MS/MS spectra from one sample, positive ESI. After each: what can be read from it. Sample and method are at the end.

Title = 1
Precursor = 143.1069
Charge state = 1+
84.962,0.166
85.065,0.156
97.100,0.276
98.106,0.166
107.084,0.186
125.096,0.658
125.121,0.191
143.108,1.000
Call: C8H15O2+; most likely C8H14O2 as [M+H]+. No structure assigned. Class: Lactones. RT 82 s.
Peak formulas, by exact mass: m/z 85.065 C5H9O+ (C3H6O lost) | m/z 97.100 C7H13+ (CH2O2 lost) | m/z 125.096 C8H13O+ (H2O lost) | m/z 143.108 C8H15O2+ precursor
Ranked candidates for C8H14O2 [M+H]+: CCCC1CCCC(=O)O1 (0.23) | gamma-Octanolactone, CCCCC1CCC(=O)O1 (0.12) | other (0.65)

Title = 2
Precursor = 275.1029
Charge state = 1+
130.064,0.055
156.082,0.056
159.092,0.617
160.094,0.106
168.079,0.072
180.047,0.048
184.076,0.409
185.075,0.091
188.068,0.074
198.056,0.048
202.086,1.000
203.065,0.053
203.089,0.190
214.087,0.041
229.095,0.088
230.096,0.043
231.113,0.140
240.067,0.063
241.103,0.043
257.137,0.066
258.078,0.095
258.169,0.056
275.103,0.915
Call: Formula only (level 4): C14H14N2O4, [M+H]+. RT 146 s.
Peak formulas, by exact mass: m/z 130.064 C9H8N+ | m/z 156.082 C11H10N+ | m/z 159.092 C10H11N2+ | m/z 168.079 C12H10N+ | m/z 184.076 C12H10NO+ (C2H5NO3 lost) | m/z 198.056 C12H8NO2+ (C2H7NO2 lost) | m/z 202.086 C12H12NO2+ (C2H3NO2 lost) | m/z 214.087 C13H12NO2+ (CH3NO2 lost) | m/z 229.095 C13H13N2O2+ (CH2O2 lost) | m/z 231.113 C13H15N2O2+ (CO2 lost) | m/z 240.067 C14H10NO3+ (H2O + NH3 lost) | m/z 258.078 C14H12NO4+ (NH3 lost) | m/z 275.103 C14H15N2O4+ precursor

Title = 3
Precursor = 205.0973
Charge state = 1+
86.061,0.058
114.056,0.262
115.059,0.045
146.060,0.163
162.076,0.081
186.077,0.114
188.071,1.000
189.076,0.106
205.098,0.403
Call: [M+H]+ of C11H12N2O2. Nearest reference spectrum Tryptophan, c12ccccc1c(CC(N)C(=O)O)c[nH]2; the fit is partial, so an isomer is as likely. Alternative with the same formula: O=C(O)CNCc1c[nH]c2ccccc12. Compound class: Organoheterocyclic compounds > Indoles and derivatives. RT 70 s.
Peak formulas, by exact mass: m/z 146.060 C9H8NO+ (C2H5NO lost) | m/z 188.071 C11H10NO2+ (NH3 lost) | m/z 205.098 C11H13N2O2+ precursor

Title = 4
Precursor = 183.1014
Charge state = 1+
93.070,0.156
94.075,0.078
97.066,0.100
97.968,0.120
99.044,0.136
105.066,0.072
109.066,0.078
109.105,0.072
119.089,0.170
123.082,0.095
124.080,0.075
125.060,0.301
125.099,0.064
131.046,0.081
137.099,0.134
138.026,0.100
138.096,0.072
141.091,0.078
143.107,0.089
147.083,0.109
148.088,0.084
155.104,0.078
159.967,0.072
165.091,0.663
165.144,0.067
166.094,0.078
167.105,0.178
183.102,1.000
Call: C10H15O3+; most likely C10H14O3 as [M+H]+. No structure assigned. RT 118 s.
Peak formulas, by exact mass: m/z 93.070 C7H9+ (C3H6O3 lost) | m/z 97.066 C6H9O+ (C4H6O2 lost) | m/z 99.044 C5H7O2+ (C5H8O lost) | m/z 109.066 C7H9O+ (C3H6O2 lost) | m/z 123.082 C8H11O+ (C2H4O2 lost) | m/z 125.060 C7H9O2+ (C3H6O lost) | m/z 141.091 C8H13O2+ (C2H2O lost) | m/z 165.091 C10H13O2+ (H2O lost) | m/z 183.102 C10H15O3+ precursor

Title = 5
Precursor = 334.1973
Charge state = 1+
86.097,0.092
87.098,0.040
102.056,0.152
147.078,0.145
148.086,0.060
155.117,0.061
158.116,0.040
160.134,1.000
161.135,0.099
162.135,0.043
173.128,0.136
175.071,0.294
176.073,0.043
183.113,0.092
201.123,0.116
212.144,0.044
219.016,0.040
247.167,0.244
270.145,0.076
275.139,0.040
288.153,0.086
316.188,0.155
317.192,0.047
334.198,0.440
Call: C14H28N3O6+; most likely C14H27N3O6 as [M+H]+. No structure assigned. Class: Polypeptides. RT 157 s.
Peak formulas, by exact mass: m/z 86.097 C5H12N+ | m/z 102.056 C4H8NO2+ | m/z 147.078 C5H11N2O3+ | m/z 148.086 C8H10N3+ | m/z 155.117 C8H15N2O+ | m/z 158.116 C8H16NO2+ | m/z 160.134 C8H18NO2+ | m/z 173.128 C8H17N2O2+ | m/z 175.071 C6H11N2O4+ | m/z 183.113 C9H15N2O2+ | m/z 201.123 C9H17N2O3+ | m/z 247.167 C11H23N2O4+ (C3H5NO2 lost) | m/z 270.145 C12H20N3O4+ (C2H8O2 lost) | m/z 288.153 C12H22N3O5+ (C2H6O lost) | m/z 316.188 C14H26N3O5+ (H2O lost) | m/z 334.198 C14H28N3O6+ precursor
Ranked candidates for C14H27N3O6 [M+H]+: CCOC(=O)C(CC(C)C)NC(=O)C(CO)NC(=O)C(N)CO (in silico) (0.12) | other (0.88)

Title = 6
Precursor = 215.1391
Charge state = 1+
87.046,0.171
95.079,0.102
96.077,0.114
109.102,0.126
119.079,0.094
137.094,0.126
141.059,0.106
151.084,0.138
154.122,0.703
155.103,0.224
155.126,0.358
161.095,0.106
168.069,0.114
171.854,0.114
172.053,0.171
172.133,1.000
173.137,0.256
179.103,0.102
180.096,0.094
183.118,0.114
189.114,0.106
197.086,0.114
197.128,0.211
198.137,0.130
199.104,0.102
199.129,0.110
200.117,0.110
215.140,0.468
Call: C10H19N2O3+; most likely C10H18N2O3 as [M+H]+. No structure assigned. RT 157 s.
Peak formulas, by exact mass: m/z 87.046 C4H7O2+ | m/z 109.102 C8H13+ | m/z 137.094 C9H13O+ (CH6N2O2 lost) | m/z 154.122 C9H16NO+ (CH3NO2 lost) | m/z 172.133 C9H18NO2+ (HNCO lost) | m/z 197.128 C10H17N2O2+ (H2O lost) | m/z 215.140 C10H19N2O3+ precursor
Ranked candidates for C10H18N2O3 [M+H]+: Dethiobiotin, CC1NC(=O)NC1CCCCCC(=O)O (0.36) | 2-[1-[(carbamoylamino)methyl]cyclohexyl]acetic acid, NC(=O)NCC1(CC(=O)O)CCCCC1 (0.16) | other (0.48)

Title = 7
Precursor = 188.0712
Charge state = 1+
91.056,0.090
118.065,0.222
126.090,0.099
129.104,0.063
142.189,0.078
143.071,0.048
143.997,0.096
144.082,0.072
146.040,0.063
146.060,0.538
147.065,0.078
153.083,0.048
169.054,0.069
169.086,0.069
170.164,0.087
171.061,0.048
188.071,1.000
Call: Composition C11H10NO2+; not identified further. RT 69 s.
Peak formulas, by exact mass: m/z 91.056 C7H7+ (C4H3NO2 lost) | m/z 118.065 C8H8N+ (C3H2O2 lost) | m/z 144.082 C10H10N+ (CO2 lost) | m/z 146.060 C9H8NO+ (C2H2O lost) | m/z 188.071 C11H10NO2+ precursor

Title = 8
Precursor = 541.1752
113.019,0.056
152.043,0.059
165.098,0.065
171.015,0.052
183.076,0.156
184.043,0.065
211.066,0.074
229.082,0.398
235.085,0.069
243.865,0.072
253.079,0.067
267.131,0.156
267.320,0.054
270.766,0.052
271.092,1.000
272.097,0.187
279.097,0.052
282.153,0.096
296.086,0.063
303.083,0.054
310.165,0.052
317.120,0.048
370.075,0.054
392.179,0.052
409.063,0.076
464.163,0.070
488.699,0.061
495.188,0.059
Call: Unknown. RT 120 s.

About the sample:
Organism: Homo sapiens
MS platform: maXis
Study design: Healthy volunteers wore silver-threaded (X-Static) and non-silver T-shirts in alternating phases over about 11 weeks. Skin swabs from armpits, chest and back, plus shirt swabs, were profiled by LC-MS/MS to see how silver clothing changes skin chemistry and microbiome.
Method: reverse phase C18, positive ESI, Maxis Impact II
Clinical group: healthy
Time: Week 10
Material: skin swab, lower back
Study: Lululemon clothes study
Tags: clothes, beauty
